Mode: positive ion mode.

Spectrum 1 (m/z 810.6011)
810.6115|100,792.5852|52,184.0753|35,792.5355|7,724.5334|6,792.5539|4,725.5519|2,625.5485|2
[M+H]+ of PC 38:4, C46H84NO8P (rule-based lipid annotation). It comes off at 5.3 min.
Fragment ions: 810.6115: C46H85NO8P+ precursor; 725.5519: C42H78O7P+ loss of C4H7NO

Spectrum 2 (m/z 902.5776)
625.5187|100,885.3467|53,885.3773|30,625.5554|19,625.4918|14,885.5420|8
[M+NH4]+ of PI 38:5, C47H81O13P (rule-based lipid annotation). It comes off at 5.4 min.
Fragment ions: 625.5554: C42H73O3+; 625.4918: C33H69O10+

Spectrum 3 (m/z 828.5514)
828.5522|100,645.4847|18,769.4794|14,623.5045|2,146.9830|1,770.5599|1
C46H80NNaO8P+; most likely C46H80NO8P as [M+Na]+. No structure assigned. Class: Glycerophospholipids. It comes off at 5.9 min.
Fragment ions: 828.5522: C46H80NNaO8P+ precursor; 769.4794: C43H71NaO8P+ loss of C3H9N

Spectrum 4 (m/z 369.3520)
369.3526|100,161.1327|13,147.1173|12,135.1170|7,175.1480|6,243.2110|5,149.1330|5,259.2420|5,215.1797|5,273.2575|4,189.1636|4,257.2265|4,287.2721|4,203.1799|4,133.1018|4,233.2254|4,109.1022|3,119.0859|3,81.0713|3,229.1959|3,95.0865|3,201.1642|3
Ion formula C27H45+; adduct and structure open. It comes off at 10.9 min.
Fragment ions: 369.3526: C27H45+ precursor; 273.2575: C20H33+ loss of C7H12; 259.2420: C19H31+; 257.2265: C19H29+; 243.2110: C18H27+; 229.1959: C17H25+; 215.1797: C16H23+; 203.1799: C15H23+; 201.1642: C15H21+; 189.1636: C14H21+; 175.1480: C13H19+; 161.1327: C12H17+; 149.1330: C11H17+; 147.1173: C11H15+; 135.1170: C10H15+; 133.1018: C10H13+; 119.0859: C9H11+; 109.1022: C8H13+; 95.0865: C7H11+

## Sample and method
Method: positive mode
Run type: pooled QC
Project: Metabolomics Workbench ST000671 - GNPS - LCR/HCR rat mitochondrial study
